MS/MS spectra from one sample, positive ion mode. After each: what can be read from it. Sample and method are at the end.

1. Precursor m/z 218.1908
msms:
  - [55.934, 3]
  - [58.065, 15, "C3H8N+ (loss of C12H16)"]
  - [84.081, 5, "C5H10N+ (loss of C10H14)"]
  - [91.054, 100, "C7H7+ (loss of C8H17N)"]
  - [126.128, 14, "C8H16N+ (loss of C7H8)"]
  - [128.951, 4]
  - [218.191, 8, "C15H24N+ precursor"]
Annotation: Likely formula C15H24N ([M]+, ion C15H24N+). RT 310 s.
Chance of each structure for C15H24N [M]+: C=CCCCC[N+](C)(C)Cc1ccccc1 (in silico): 10% | C[N+]1(Cc2ccccc2)CCCCCCC1 (in silico): 3% | not listed: 87%

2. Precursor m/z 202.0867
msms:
  - [91.054, 5, "C7H7+ (loss of C5H5NO2)"]
  - [102.091, 3]
  - [115.054, 5, "C9H7+ (loss of C3H5NO2)"]
  - [117.057, 5]
  - [142.065, 8, "C10H8N+ (loss of C2H4O2)"]
  - [143.073, 15, "C10H9N+•"]
  - [144.044, 7, "C9H6NO+ (loss of C3H6O)"]
  - [145.052, 11, "C9H7NO+•"]
  - [160.076, 100, "C10H10NO+ (loss of C2H2O)"]
  - [166.830, 3]
  - [170.059, 8, "C11H8NO+ (loss of CH4O)"]
Annotation: Ion formula C12H12NO2+; adduct and structure open. RT 219 s.

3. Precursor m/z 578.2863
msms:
  - [74.060, 8, "C3H8NO+"]
  - [120.048, 7, "C4H10NOS+"]
  - [148.043, 6, "C5H10NO2S+"]
  - [155.081, 6, "C7H11N2O2+"]
  - [181.097, 6, "C9H13N2O2+"]
  - [185.092, 11, "C8H13N2O3+"]
  - [229.155, 100, "C11H21N2O3+"]
  - [245.095, 7]
  - [259.076, 7]
  - [267.135, 8]
  - [268.131, 9]
  - [288.103, 6, "C7H18N3O9+"]
  - [312.193, 19]
  - [332.128, 16, "C13H22N3O5S+"]
  - [350.138, 28, "C13H24N3O6S+"]
  - [358.181, 12, "C12H28N3O9+"]
  - [376.191, 37]
  - [514.289, 6]
Annotation: Likely formula C24H43N5O9S ([M+H]+, ion C24H44N5O9S+). RT 175 s.

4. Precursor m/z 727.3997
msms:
  - [86.097, 6, "C5H12N+"]
  - [118.088, 4]
  - [155.084, 26]
  - [186.128, 12, "C13H16N+"]
  - [197.131, 7]
  - [215.143, 4, "C15H19O+"]
  - [231.174, 4, "C16H23O+"]
  - [243.138, 7, "C16H19O2+"]
  - [256.134, 10]
  - [262.974, 4]
  - [284.130, 98]
  - [288.850, 4]
  - [300.161, 6]
  - [352.212, 4]
  - [369.220, 26]
  - [397.217, 45]
  - [514.297, 100]
  - [610.335, 6]
Annotation: Likely formula C32H54N8O11 ([M+H]+, ion C32H55N8O11+). RT 234 s.
Chance of each structure for C32H54N8O11 [M+H]+: CCC(C)C(NC(=O)C(CCC(=O)O)NC(=O)CNC(=O)C1CCCN1C(=O)C(NC(=O)C(N)CC(N)=O)C(C)C)C(=O)NC(C(=O)O)C(C)C (in silico): 8% | CC(C)CC(NC(=O)C(CCC(=O)O)NC(=O)CNC(=O)C1CCCN1C(=O)C(NC(=O)C(N)CC(N)=O)C(C)C)C(=O)NC(C(=O)O)C(C)C (in silico): 3% | not listed: 89%

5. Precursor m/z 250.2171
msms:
  - [58.065, 28, "C3H8N+ (loss of C13H20O)"]
  - [91.054, 100, "C7H7+ (loss of C9H21NO)"]
  - [158.154, 18, "C9H20NO+ (loss of C7H8)"]
  - [250.217, 13, "C16H28NO+ precursor"]
Annotation: Likely formula C16H27NO ([M+H]+, ion C16H28NO+). RT 236 s.

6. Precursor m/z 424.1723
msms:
  - [84.044, 17, "C4H6NO+"]
  - [102.055, 5, "C4H8NO2+"]
  - [120.081, 100, "C8H10N+"]
  - [130.050, 14, "C5H8NO3+"]
  - [131.049, 3]
  - [150.053, 2]
  - [166.086, 88, "C9H12NO2+"]
  - [168.065, 3]
  - [186.091, 23, "C12H12NO+"]
  - [232.098, 9]
  - [241.083, 5]
  - [278.103, 9, "C14H16NO5+ (loss of C5H10N2O3)"]
  - [295.130, 17]
Annotation: Likely formula C19H25N3O8 ([M+H]+, ion C19H26N3O8+). RT 189 s.
Chance of each structure for C19H25N3O8 [M+H]+: NC(CCC(=O)NC(CCC(=O)NC(Cc1ccccc1)C(=O)O)C(=O)O)C(=O)O (in silico): 17% | NC(CCC(=O)NC(CCC(=O)O)C(=O)NC(Cc1ccccc1)C(=O)O)C(=O)O (in silico): 3% | not listed: 80%

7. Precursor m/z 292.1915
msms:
  - [58.065, 12, "C3H8N+"]
  - [84.081, 5, "C5H10N+"]
  - [85.028, 2]
  - [91.054, 100, "C7H7+"]
  - [92.005, 2]
  - [97.065, 53, "C6H9O+ (loss of C11H17NO2)"]
  - [111.044, 6, "C6H7O2+ (loss of C11H19NO)"]
  - [111.080, 18, "C7H11O+ (loss of C10H15NO2)"]
  - [136.112, 8, "C9H14N+ (loss of C8H12O3)"]
  - [139.075, 40, "C8H11O2+ (loss of C9H15NO)"]
  - [157.086, 34, "C8H13O3+ (loss of C9H13N)"]
  - [200.129, 9, "C10H18NO3+ (loss of C7H8)"]
  - [292.192, 13, "C17H26NO3+ precursor"]
Annotation: Best ion formula, uncertain: C17H26NO3+. RT 198 s.

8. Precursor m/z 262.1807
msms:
  - [58.065, 11, "C3H8N+"]
  - [86.096, 3]
  - [91.054, 100, "C7H7+ (loss of C9H17NO2)"]
  - [170.118, 12, "C9H16NO2+ (loss of C7H8)"]
  - [262.181, 6, "C16H24NO2+ precursor"]
Annotation: Ion formula C16H24NO2+; adduct and structure open. RT 216 s.

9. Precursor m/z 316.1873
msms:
  - [70.065, 4]
  - [72.081, 15, "C4H10N+"]
  - [99.092, 4]
  - [100.076, 100, "C5H10NO+"]
  - [114.091, 29, "C6H12NO+"]
  - [143.082, 8, "C6H11N2O2+ (loss of C8H15NO3)"]
  - [144.066, 16, "C6H10NO3+ (loss of C8H16N2O2)"]
  - [155.118, 25, "C8H15N2O+ (loss of C6H11NO4)"]
  - [172.145, 5, "C8H18N3O+ (loss of C6H8O4)"]
  - [212.176, 8, "C11H22N3O+ (loss of C3H4O4)"]
  - [214.156, 12, "C10H20N3O2+ (loss of C4H6O3)"]
  - [215.141, 3]
  - [256.166, 7, "C12H22N3O3+ (loss of C2H4O2)"]
  - [257.150, 2]
  - [274.177, 6]
  - [298.175, 3]
Annotation: Likely formula C14H25N3O5 ([M+H]+, ion C14H26N3O5+). RT 175 s.

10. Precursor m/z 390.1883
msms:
  - [84.044, 87, "C4H6NO+"]
  - [86.060, 9, "C4H8NO+"]
  - [86.096, 100, "C5H12N+"]
  - [102.055, 7, "C4H8NO2+"]
  - [130.050, 34, "C5H8NO3+"]
  - [132.102, 48, "C6H14NO2+"]
  - [142.050, 9, "C6H8NO3+"]
  - [148.061, 12, "C5H10NO4+"]
  - [152.107, 8, "C9H14NO+"]
  - [170.119, 8]
  - [195.077, 5, "C9H11N2O3+ (loss of C7H17NO5)"]
  - [197.128, 9, "C10H17N2O2+ (loss of C6H11NO6)"]
  - [198.113, 40, "C10H16NO3+ (loss of C6H12N2O5)"]
  - [223.073, 8]
  - [241.083, 22]
  - [259.093, 14, "C10H15N2O6+ (loss of C6H13NO2)"]
  - [326.172, 9, "C15H24N3O5+ (loss of CH2O2 + H2O)"]
  - [372.180, 9]
Annotation: Likely formula C16H27N3O8 ([M+H]+, ion C16H28N3O8+). RT 169 s.

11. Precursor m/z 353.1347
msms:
  - [68.049, 6]
  - [84.044, 14, "C4H6NO+"]
  - [96.044, 5]
  - [103.054, 6, "C8H7+"]
  - [114.055, 27, "C5H8NO2+"]
  - [120.081, 100, "C8H10N+"]
  - [131.049, 7, "C9H7O+"]
  - [142.050, 31, "C6H8NO3+"]
  - [166.086, 35, "C9H12NO2+ (loss of C7H9NO5)"]
  - [186.092, 11, "C12H12NO+ (loss of C4H9NO6)"]
  - [232.098, 10, "C13H14NO3+ (loss of C3H7NO4)"]
  - [278.104, 5]
Annotation: Level 3: related to the [M+H]+ ion of Glutamylphenylalanine, NC(CCC(=O)NC(Cc1ccccc1)C(=O)O)C(=O)O, with +C2H2O2 (+58.0055 Da). That gives C16H20N2O7 ([M+H]+). Treat the relationship as a lead only. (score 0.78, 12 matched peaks). RT 176 s.

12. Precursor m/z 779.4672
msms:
  - [101.071, 19, "C4H9N2O+"]
  - [115.086, 12, "C5H11N2O+"]
  - [197.129, 16, "C10H17N2O2+"]
  - [198.124, 19, "C9H16N3O2+"]
  - [226.119, 100, "C12H18O4+•"]
  - [243.135, 11, "C12H15N6+"]
  - [325.188, 19]
  - [339.204, 62]
  - [438.274, 24, "C26H36N3O3+"]
  - [440.252, 15]
  - [468.246, 83]
  - [539.327, 10]
  - [553.344, 12]
  - [567.315, 51]
  - [581.328, 15, "C27H45N6O8+ (loss of C10H18N2O2)"]
  - [652.402, 13]
  - [680.398, 63, "C32H54N7O9+ (loss of C5H9NO)"]
  - [779.469, 27, "C37H63N8O10+ precursor"]
Annotation: Likely formula C37H62N8O10 ([M+H]+, ion C37H63N8O10+). Likely class: Carboxylic acids and derivatives. RT 277 s.

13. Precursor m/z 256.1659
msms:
  - [55.054, 4, "C4H7+"]
  - [57.070, 4, "C4H9+ (loss of C8H13N3O3)"]
  - [70.065, 3]
  - [72.081, 3]
  - [84.081, 13, "C5H10N+ (loss of C7H12N2O3)"]
  - [88.076, 4, "C4H10NO+ (loss of C8H12N2O2)"]
  - [98.060, 12, "C5H8NO+ (loss of C7H14N2O2)"]
  - [100.076, 39, "C5H10NO+ (loss of C7H12N2O2)"]
  - [113.071, 9, "C5H9N2O+ (loss of C7H13NO2)"]
  - [127.087, 24, "C6H11N2O+ (loss of C6H11NO2)"]
  - [155.118, 27, "C8H15N2O+ (loss of C4H7NO2)"]
  - [183.113, 100, "C9H15N2O2+ (loss of C3H7NO)"]
Annotation: Likely formula C12H21N3O3 ([M+H]+, ion C12H22N3O3+). RT 175 s.

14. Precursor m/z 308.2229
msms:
  - [58.065, 14, "C3H8N+"]
  - [71.049, 4]
  - [85.870, 3]
  - [89.020, 4]
  - [91.054, 100, "C7H7+"]
  - [111.081, 8, "C7H11O+ (loss of C11H19NO2)"]
  - [125.096, 4, "C8H13O+ (loss of C10H17NO2)"]
  - [137.096, 5, "C9H13O+ (loss of C9H17NO2)"]
  - [153.091, 9, "C9H13O2+ (loss of C9H17NO)"]
  - [155.106, 3]
  - [171.102, 4]
  - [200.165, 5, "C11H22NO2+ (loss of C7H8O)"]
  - [216.160, 8]
  - [308.224, 26, "C18H30NO3+ precursor"]
Annotation: Best ion formula, uncertain: C18H30NO3+. RT 207 s.

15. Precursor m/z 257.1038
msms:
  - [145.076, 2]
  - [159.091, 8, "C10H11N2+ (loss of C3H2N2O2)"]
  - [171.079, 6]
  - [186.103, 100, "C11H12N3+ (loss of C2HNO2)"]
  - [186.944, 2]
  - [214.098, 23, "C12H12N3O+ (loss of HNCO)"]
  - [257.104, 33, "C13H13N4O2+ precursor"]
Annotation: Likely formula C13H12N4O2 ([M+H]+, ion C13H13N4O2+). Likely class: Pteridines and derivatives. RT 248 s.
Chance of each structure for C13H12N4O2 [M+H]+: Lumiflavin, Cc1cc2nc3c(O)nc(=O)nc-3n(C)c2cc1C: 61% | not listed: 39%

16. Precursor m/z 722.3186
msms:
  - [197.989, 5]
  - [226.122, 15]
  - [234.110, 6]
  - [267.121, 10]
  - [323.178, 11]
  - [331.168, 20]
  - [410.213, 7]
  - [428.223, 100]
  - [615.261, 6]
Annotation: No annotation. RT 209 s.

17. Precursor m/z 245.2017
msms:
  - [58.065, 10, "C3H8N+ (loss of C13H17N)"]
  - [70.065, 21, "C4H8N+ (loss of C12H17N)"]
  - [91.054, 100, "C7H7+ (loss of C9H18N2)"]
  - [98.060, 5]
  - [120.081, 16, "C8H10N+ (loss of C8H15N)"]
  - [153.139, 17, "C9H17N2+ (loss of C7H8)"]
  - [154.074, 5]
  - [245.202, 7, "C16H25N2+ precursor"]
Annotation: Ion formula C16H25N2+; adduct and structure open. RT 251 s.

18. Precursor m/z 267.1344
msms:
  - [70.065, 7, "C4H8N+ (loss of C9H11NO4)"]
  - [84.081, 11, "C5H10N+ (loss of C8H9NO4)"]
  - [86.060, 4, "C4H8NO+ (loss of C9H11NO3)"]
  - [87.044, 27, "C4H7O2+ (loss of C9H12N2O2)"]
  - [95.086, 4]
  - [98.060, 11, "C5H8NO+ (loss of C8H11NO3)"]
  - [108.081, 5, "C7H10N+ (loss of C6H9NO4)"]
  - [122.071, 4]
  - [123.079, 6]
  - [124.087, 5]
  - [136.076, 100, "C8H10NO+ (loss of C5H9NO3)"]
  - [138.055, 18, "C7H8NO2+ (loss of C6H11NO2)"]
  - [154.086, 4, "C8H12NO2+ (loss of C5H7NO2)"]
  - [164.070, 5, "C9H10NO2+ (loss of C4H9NO2)"]
  - [181.098, 13, "C9H13N2O2+ (loss of C4H6O2)"]
  - [221.130, 7]
  - [249.124, 8, "C13H17N2O3+ (loss of H2O)"]
  - [267.135, 39, "C13H19N2O4+ precursor"]
Annotation: Likely formula C13H18N2O4 ([M+H]+, ion C13H19N2O4+). RT 199 s.

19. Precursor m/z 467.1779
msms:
  - [84.044, 23, "C4H6NO+"]
  - [120.081, 58, "C8H10N+"]
  - [155.045, 13, "C6H7N2O3+"]
  - [166.086, 20, "C9H12NO2+"]
  - [186.092, 100, "C12H12NO+"]
  - [211.070, 7, "C9H11N2O4+"]
  - [232.098, 44]
  - [239.066, 9, "C10H11N2O5+"]
  - [320.126, 11]
  - [327.198, 6]
  - [328.914, 6]
Annotation: Likely formula C20H26N4O9 ([M+H]+, ion C20H27N4O9+). RT 222 s.

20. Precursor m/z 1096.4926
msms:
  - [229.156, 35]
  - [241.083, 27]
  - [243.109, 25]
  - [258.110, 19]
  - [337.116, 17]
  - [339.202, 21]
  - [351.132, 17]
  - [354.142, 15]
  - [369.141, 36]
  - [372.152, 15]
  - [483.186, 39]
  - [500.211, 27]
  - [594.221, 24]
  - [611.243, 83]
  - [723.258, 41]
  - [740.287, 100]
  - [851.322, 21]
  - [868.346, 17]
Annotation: Not annotated. RT 187 s.

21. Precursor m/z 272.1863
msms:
  - [57.070, 3]
  - [58.065, 100, "C3H8N+"]
  - [67.054, 3]
  - [81.070, 10, "C6H9+ (loss of C8H17NO4)"]
  - [84.081, 7, "C5H10N+ (loss of C9H16O4)"]
  - [95.086, 2]
  - [115.039, 5, "C5H7O3+ (loss of C9H19NO)"]
  - [123.117, 16, "C9H15+ (loss of C5H11NO4)"]
  - [140.144, 3]
  - [272.187, 6, "C14H26NO4+ precursor"]
Annotation: Likely formula C14H25NO4 ([M+H]+, ion C14H26NO4+). Likely class: Fatty Acyls. RT 195 s.
Chance of each structure for C14H25NO4 [M+H]+: COC(=O)CCC(=O)OC1CC(C)(C)NC(C)(C)C1: 25% | CC1(C)CC(OC(=O)CCCC(=O)O)CC(C)(C)N1: 23% | CC(CC(=O)OC1CC(C)(C)NC(C)(C)C1)C(=O)O: 4% | not listed: 48%

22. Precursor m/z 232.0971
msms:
  - [57.033, 3]
  - [79.054, 8, "C6H7+ (loss of C7H7NO3)"]
  - [84.044, 5, "C4H6NO+ (loss of C9H8O2)"]
  - [85.028, 5]
  - [91.054, 23, "C7H7+ (loss of C6H7NO3)"]
  - [103.054, 40, "C8H7+ (loss of C5H7NO3)"]
  - [107.049, 11, "C7H7O+ (loss of C6H7NO2)"]
  - [120.081, 17]
  - [130.065, 13]
  - [131.049, 5, "C9H7O+ (loss of C4H7NO2)"]
  - [141.070, 3, "C11H9+ (loss of C2H5NO3)"]
  - [143.073, 8]
  - [146.060, 4]
  - [158.096, 5]
  - [168.081, 3, "C12H10N+ (loss of CH2O2 + H2O)"]
  - [184.076, 6, "C12H10NO+ (loss of CH4O2)"]
  - [186.092, 100, "C12H12NO+ (loss of CH2O2)"]
  - [232.098, 3, "C13H14NO3+ precursor"]
Annotation: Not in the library, but it fragments like 3-phenyl-2-pyrrolylpropanoic acid (O=C(O)C(Cc1ccccc1)n1cccc1) offset by +15.9949 = +O. So [M+H]+ of C13H13NO3. Probably an extra oxygen (hydroxylated or oxidized form); the site is not known. The formula is firmer than the structure. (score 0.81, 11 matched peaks). RT 174 s.

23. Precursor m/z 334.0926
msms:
  - [84.044, 87, "C4H6NO+"]
  - [85.028, 3]
  - [102.055, 31, "C4H8NO2+"]
  - [130.050, 100, "C5H8NO3+"]
  - [148.061, 62, "C5H10NO4+ (loss of C11H6O3)"]
  - [159.044, 40, "C10H7O2+ (loss of C6H9NO5)"]
  - [187.039, 84, "C11H7O3+ (loss of C5H9NO4)"]
  - [288.087, 3]
Annotation: Likely formula C16H15NO7 ([M+H]+, ion C16H16NO7+). RT 171 s.

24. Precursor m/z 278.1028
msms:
  - [79.054, 14, "C6H7+ (loss of C8H9NO5)"]
  - [85.028, 5, "C4H5O2+ (loss of C10H11NO3)"]
  - [91.054, 12, "C7H7+ (loss of C7H9NO5)"]
  - [97.065, 8, "C6H9O+ (loss of C8H7NO4)"]
  - [103.054, 100, "C8H7+ (loss of C6H9NO5)"]
  - [107.049, 34, "C7H7O+ (loss of C7H9NO4)"]
  - [117.070, 4]
  - [120.081, 34, "C8H10N+ (loss of C6H6O5)"]
  - [121.065, 4, "C8H9O+ (loss of C6H7NO4)"]
  - [125.060, 6, "C7H9O2+ (loss of C7H7NO3)"]
  - [130.050, 6, "C5H8NO3+ (loss of C9H8O2)"]
  - [131.049, 42, "C9H7O+ (loss of C5H9NO4)"]
  - [143.071, 6, "C7H11O3+ (loss of C7H5NO2)"]
  - [146.060, 4, "C9H8NO+ (loss of C5H8O4)"]
  - [149.060, 3]
  - [186.092, 22, "C12H12NO+ (loss of C2H4O4)"]
  - [232.098, 47]
  - [278.104, 8, "C14H16NO5+ precursor"]
Annotation: Likely formula C14H15NO5 ([M+H]+, ion C14H16NO5+). RT 174 s.
Chance of each structure for C14H15NO5 [M+H]+: O=C(O)C1CC(=O)N(C(Cc2ccccc2)C(=O)O)C1: 10% | O=C(O)C1CCC(=O)N1C(Cc1ccccc1)C(=O)O (in silico): 10% | not listed: 80%

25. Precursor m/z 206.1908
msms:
  - [58.065, 22, "C3H8N+ (loss of C11H16)"]
  - [91.054, 100, "C7H7+ (loss of C7H17N)"]
  - [114.128, 16, "C7H16N+ (loss of C7H8)"]
  - [206.191, 8, "C14H24N+ precursor"]
Annotation: Likely formula C14H23N ([M+H]+, ion C14H24N+). Likely class: Benzene and substituted derivatives. RT 296 s.
Chance of each structure: N-benzylheptan-1-amine, CCCCCCCNCc1ccccc1 as [M+H]+: 6% | benzyl-dimethyl-(3-methylbutyl)azanium, CC(C)CC[N+](C)(C)Cc1ccccc1 as [M]+: 3% | Phenylpropylaminopentane, CCCNC(CCC)Cc1ccccc1 as [M+H]+: 3% | not listed: 88%

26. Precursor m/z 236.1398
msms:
  - [70.065, 5, "C4H8N+ (loss of C8H10N2O2)"]
  - [72.081, 28, "C4H10N+ (loss of C8H8N2O2)"]
  - [84.081, 19, "C5H10N+ (loss of C7H8N2O2)"]
  - [86.923, 4]
  - [125.070, 6, "C6H9N2O+ (loss of C6H9NO)"]
  - [160.832, 3]
  - [194.129, 8, "C10H16N3O+ (loss of C2H2O)"]
  - [208.145, 18, "C11H18N3O+ (loss of CO)"]
  - [218.130, 6]
  - [236.140, 100, "C12H18N3O2+ precursor"]
Annotation: Ion formula C12H18N3O2+; adduct and structure open. RT 181 s.

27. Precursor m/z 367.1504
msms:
  - [68.049, 6, "C4H6N+"]
  - [84.044, 18, "C4H6NO+"]
  - [96.044, 8, "C5H6NO+"]
  - [98.060, 9, "C5H8NO+"]
  - [103.054, 8, "C8H7+"]
  - [107.049, 3]
  - [114.055, 37, "C5H8NO2+"]
  - [120.081, 100, "C8H10N+"]
  - [128.070, 7, "C6H10NO2+"]
  - [131.049, 9, "C9H7O+"]
  - [142.050, 44, "C6H8NO3+"]
  - [156.065, 20, "C7H10NO3+"]
  - [166.086, 42, "C9H12NO2+"]
  - [170.045, 4, "C7H8NO4+ (loss of C10H15NO3)"]
  - [186.091, 15, "C12H12NO+ (loss of C5H11NO6)"]
  - [202.071, 3]
  - [232.097, 17, "C13H14NO3+ (loss of C4H9NO4)"]
  - [278.103, 9, "C14H16NO5+ (loss of C3H7NO2)"]
Annotation: Likely formula C17H22N2O7 ([M+H]+, ion C17H23N2O7+). Likely class: Carboxylic acids and derivatives. RT 203 s.
Chance of each structure for C17H22N2O7 [M+H]+: COCC(=O)NC(CCC(=O)NC(Cc1ccccc1)C(=O)O)C(=O)O (in silico): 13% | not listed: 87%

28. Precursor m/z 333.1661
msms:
  - [68.049, 15, "C4H6N+"]
  - [69.070, 3]
  - [84.044, 34, "C4H6NO+"]
  - [86.060, 7, "C4H8NO+"]
  - [86.096, 100, "C5H12N+"]
  - [96.044, 16, "C5H6NO+"]
  - [98.060, 16, "C5H8NO+"]
  - [114.055, 64, "C5H8NO2+"]
  - [128.071, 12, "C6H10NO2+"]
  - [132.102, 45, "C6H14NO2+"]
  - [142.050, 86, "C6H8NO3+ (loss of C8H17NO4)"]
  - [152.107, 3]
  - [156.066, 32, "C7H10NO3+ (loss of C7H15NO4)"]
  - [169.086, 14, "C9H13O3+ (loss of C5H12N2O4)"]
  - [170.045, 6, "C7H8NO4+ (loss of C7H17NO3)"]
  - [198.113, 32, "C10H16NO3+ (loss of C4H9NO4)"]
  - [202.072, 6, "C8H12NO5+ (loss of C6H13NO2)"]
  - [244.119, 21]
Annotation: Likely formula C14H24N2O7 ([M+H]+, ion C14H25N2O7+). Likely class: Carboxylic acids and derivatives. RT 186 s.

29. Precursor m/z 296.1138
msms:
  - [57.033, 3]
  - [85.028, 22, "C4H5O2+"]
  - [103.054, 2]
  - [120.081, 100, "C8H10N+ (loss of C6H8O6)"]
  - [166.087, 13, "C9H12NO2+ (loss of C5H6O4)"]
  - [186.091, 3]
Annotation: Likely formula C14H17NO6 ([M+H]+, ion C14H18NO6+). RT 233 s.
Chance of each structure for C14H17NO6 [M+H]+: O=C(CCC(O)C(=O)O)NC(Cc1ccccc1)C(=O)O (in silico): 20% | 2-[[(1R)-1-carboxy-2-phenylethyl]amino]pentanedioic acid, O=C(O)CCC(NC(Cc1ccccc1)C(=O)O)C(=O)O: 3% | not listed: 77%

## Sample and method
Sample origin: Escherichia coli
MS platform: Orbitrap ID-X
Study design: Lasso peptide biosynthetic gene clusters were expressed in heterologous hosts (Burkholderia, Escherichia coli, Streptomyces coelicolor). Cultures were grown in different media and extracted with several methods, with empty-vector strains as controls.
This injection: method: Orbitrap ID-X LC-MS/MS; medium: M20; extract: methanol pellet extraction
Dataset: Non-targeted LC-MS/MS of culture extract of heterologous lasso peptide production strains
Keywords: Lasso Peptides, Heterologous Production, Natural Products
Repository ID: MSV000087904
